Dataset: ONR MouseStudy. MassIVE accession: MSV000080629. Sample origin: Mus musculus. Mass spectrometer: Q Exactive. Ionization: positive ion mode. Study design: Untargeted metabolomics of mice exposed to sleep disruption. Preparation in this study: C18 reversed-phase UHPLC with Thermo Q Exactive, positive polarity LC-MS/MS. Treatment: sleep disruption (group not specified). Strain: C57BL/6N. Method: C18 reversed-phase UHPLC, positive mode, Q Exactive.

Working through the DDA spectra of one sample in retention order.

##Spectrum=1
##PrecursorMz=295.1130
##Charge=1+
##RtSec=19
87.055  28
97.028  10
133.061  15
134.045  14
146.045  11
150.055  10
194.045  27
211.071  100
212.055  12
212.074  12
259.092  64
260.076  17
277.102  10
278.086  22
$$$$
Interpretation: C10H19N2O8+; most likely C10H18N2O8 as [M+H]+. No structure assigned.
Ranked candidates for C10H18N2O8 [M+H]+: Fructose-asparagine, NC(=O)CC(NCC(=O)C(O)C(O)C(O)CO)C(=O)O, p=31% | NC(=O)CC(NCC1(O)OCC(O)C(O)C1O)C(=O)O, p=4% | NC(=O)CC(NC(C=O)C(O)C(O)C(O)CO)C(=O)O (in silico), p=4% | other, p=61%
Fragment ions: m/z 278.086 C10H16NO8+ (loss of NH3) | m/z 277.102 C10H17N2O7+ (loss of H2O) | m/z 260.076 C10H14NO7+ (loss of H2O + NH3) | m/z 259.092 C10H15N2O6+ (loss of 2 H2O) | m/z 212.055 C9H10NO5+ (loss of CH9NO3) | m/z 211.071 C9H11N2O4+ (loss of CH8O4) | m/z 194.045 C9H8NO4+ | m/z 150.055 C8H8NO2+ | m/z 146.045 C5H8NO4+ | m/z 134.045 C4H8NO4+ | m/z 133.061 C4H9N2O3+ | m/z 97.028 C5H5O2+ | m/z 87.055 C3H7N2O+

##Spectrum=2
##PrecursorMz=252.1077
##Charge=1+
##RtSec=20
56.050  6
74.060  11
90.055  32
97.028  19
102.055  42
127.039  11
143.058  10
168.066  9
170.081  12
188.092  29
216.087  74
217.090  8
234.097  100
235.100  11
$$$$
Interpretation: C9H18NO7+; most likely C9H17NO7 as [M+H]+. No structure assigned. Likely class: Carboxylic acids and derivatives.
Ranked candidates for C9H17NO7 [M+H]+: N-(1-Deoxy-1-fructosyl)alanine, CC(NCC1(O)OC(CO)C(O)C1O)C(=O)O, p=17% | N-(1-deoxy-fructopyranos-1-yl)-alanine betaine, CC(NCC1(O)OCC(O)C(O)C1O)C(=O)O, p=11% | CC(NCC(=O)C(O)C(O)C(O)CO)C(=O)O, p=6% | CC(NC(C=O)C(O)C(O)C(O)CO)C(=O)O, p=4% | CC(NC1(CO)OCC(O)C(O)C1O)C(=O)O, p=4% | other, p=58%
Fragment ions: m/z 234.097 C9H16NO6+ (loss of H2O) | m/z 216.087 C9H14NO5+ (loss of 2 H2O) | m/z 188.092 C8H14NO4+ (loss of CH2O2 + H2O) | m/z 170.081 C8H12NO3+ (loss of CH6O4) | m/z 168.066 C8H10NO3+ (loss of CH8O4) | m/z 127.039 C6H7O3+ | m/z 102.055 C4H8NO2+ | m/z 97.028 C5H5O2+ | m/z 90.055 C3H8NO2+ | m/z 74.060 C3H8NO+ | m/z 56.050 C3H6N+

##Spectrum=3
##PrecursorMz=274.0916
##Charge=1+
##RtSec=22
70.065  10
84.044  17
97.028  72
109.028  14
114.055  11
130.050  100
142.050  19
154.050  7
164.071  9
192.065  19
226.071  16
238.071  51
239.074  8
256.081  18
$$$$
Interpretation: Ion formula C11H16NO7+; adduct and structure open. Likely class: Carboxylic acids and derivatives.
Ranked candidates for C11H17NO8 [M+H-H2O]+: N-Fructosyl pyroglutamate, O=C(O)C1CCC(=O)N1CC1(O)OC(CO)C(O)C1O, p=12% | O=C(O)C1CCC(=O)N1CC1(O)OCC(O)C(O)C1O, p=7% | O=C(CN1C(=O)CCC1C(=O)O)C(O)C(O)C(O)CO, p=4% | other, p=77%
Fragment ions: m/z 256.081 C11H14NO6+ (loss of H2O) | m/z 238.071 C11H12NO5+ (loss of 2 H2O) | m/z 226.071 C10H12NO5+ (loss of CH4O2) | m/z 192.065 C10H10NO3+ (loss of CH6O4) | m/z 164.071 C9H10NO2+ | m/z 154.050 C7H8NO3+ | m/z 142.050 C6H8NO3+ | m/z 130.050 C5H8NO3+ | m/z 114.055 C5H8NO2+ | m/z 109.028 C6H5O2+ | m/z 97.028 C5H5O2+ | m/z 84.044 C4H6NO+ | m/z 70.065 C4H8N+

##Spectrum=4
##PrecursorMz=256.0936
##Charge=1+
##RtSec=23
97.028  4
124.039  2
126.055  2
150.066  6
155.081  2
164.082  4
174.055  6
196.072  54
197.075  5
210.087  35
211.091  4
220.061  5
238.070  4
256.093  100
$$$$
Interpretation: C10H14N3O5+; most likely C10H13N3O5 as [M+H]+. No structure assigned.
Fragment ions: m/z 256.093 C10H14N3O5+ (precursor) | m/z 210.087 C9H12N3O3+ (loss of CH2O2) | m/z 196.072 C8H10N3O3+ (loss of C2H4O2) | m/z 164.082 C8H10N3O+ (loss of C2H4O4) | m/z 155.081 C7H11N2O2+ | m/z 150.066 C7H8N3O+ | m/z 124.039 C6H6NO2+ | m/z 97.028 C5H5O2+

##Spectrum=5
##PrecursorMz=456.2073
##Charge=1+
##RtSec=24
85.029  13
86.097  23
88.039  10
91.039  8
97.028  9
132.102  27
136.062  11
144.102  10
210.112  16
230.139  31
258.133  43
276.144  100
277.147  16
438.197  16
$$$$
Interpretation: C18H34NO12+; most likely C18H33NO12 as [M+H]+. No structure assigned.
Ranked candidates for C18H33NO12 [M+H]+: CC(C)CC(NCC1(O)OCC(O)C(OC2OC(CO)C(O)C(O)C2O)C1O)C(=O)O, p=23% | CC(C)CC(NCC1(O)OC(CO)C(OC2OC(CO)C(O)C(O)C2O)C1O)C(=O)O, p=13% | other, p=64%
Fragment ions: m/z 438.197 C18H32NO11+ (loss of H2O) | m/z 276.144 C12H22NO6+ | m/z 258.133 C12H20NO5+ | m/z 230.139 C11H20NO4+ | m/z 210.112 C11H16NO3+ | m/z 144.102 C7H14NO2+ | m/z 132.102 C6H14NO2+ | m/z 97.028 C5H5O2+ | m/z 91.039 C3H7O3+ | m/z 88.039 C3H6NO2+ | m/z 86.097 C5H12N+ | m/z 85.029 C4H5O2+

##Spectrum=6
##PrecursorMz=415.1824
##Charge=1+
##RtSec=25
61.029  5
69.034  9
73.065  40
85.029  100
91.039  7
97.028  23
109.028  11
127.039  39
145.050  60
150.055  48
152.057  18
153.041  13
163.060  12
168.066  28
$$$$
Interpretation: C16H31O12+; most likely C16H30O12 as [M+H]+. No structure assigned.
Ranked candidates for C16H30O12 [M+H]+: OCCCCOC1OC(COC2OC(CO)C(O)C(O)C2O)C(O)C(O)C1O, p=10% | OCC1OC(OCCCCOC2OC(CO)C(O)C(O)C2O)C(O)C(O)C1O, p=6% | other, p=84%
Fragment ions: m/z 163.060 C6H11O5+ | m/z 145.050 C6H9O4+ | m/z 127.039 C6H7O3+ | m/z 109.028 C6H5O2+ | m/z 97.028 C5H5O2+ | m/z 91.039 C3H7O3+ | m/z 85.029 C4H5O2+ | m/z 73.065 C4H9O+ | m/z 69.034 C4H5O+ | m/z 61.029 C2H5O2+

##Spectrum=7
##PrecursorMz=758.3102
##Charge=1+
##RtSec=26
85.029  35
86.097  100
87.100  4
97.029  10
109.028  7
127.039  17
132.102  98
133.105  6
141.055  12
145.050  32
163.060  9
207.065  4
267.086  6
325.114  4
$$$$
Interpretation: Precursor ion composition C28H56NO20S+; no structure assigned.
Fragment ions: m/z 325.114 C12H21O10+ | m/z 267.086 C13H15O6+ | m/z 207.065 C11H11O4+ | m/z 163.060 C6H11O5+ | m/z 145.050 C6H9O4+ | m/z 141.055 C7H9O3+ | m/z 132.102 C6H14NO2+ | m/z 127.039 C6H7O3+ | m/z 109.028 C6H5O2+ | m/z 97.029 C5H5O2+ | m/z 86.097 C5H12N+ | m/z 85.029 C4H5O2+

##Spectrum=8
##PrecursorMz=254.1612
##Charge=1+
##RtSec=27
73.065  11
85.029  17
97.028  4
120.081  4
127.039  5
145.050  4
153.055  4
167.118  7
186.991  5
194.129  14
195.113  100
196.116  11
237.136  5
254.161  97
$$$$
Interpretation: C11H20N5O2+; most likely C11H19N5O2 as [M+H]+. No structure assigned. Likely class: Carboxylic acids and derivatives.
Ranked candidates for C11H19N5O2 [M+H]+: Verpacamide A, NC(N)=NCCCC1NC(=O)C2CCCN2C1=O, p=47% | other, p=53%
Fragment ions: m/z 254.161 C11H20N5O2+ (precursor) | m/z 237.136 C11H17N4O2+ (loss of NH3) | m/z 195.113 C10H15N2O2+ (loss of CH5N3) | m/z 194.129 C10H16N3O+ (loss of CH4N2O) | m/z 167.118 C9H15N2O+ (loss of C2H5N3O) | m/z 97.028 C5H5O2+ | m/z 85.029 C4H5O2+ | m/z 73.065 C4H9O+
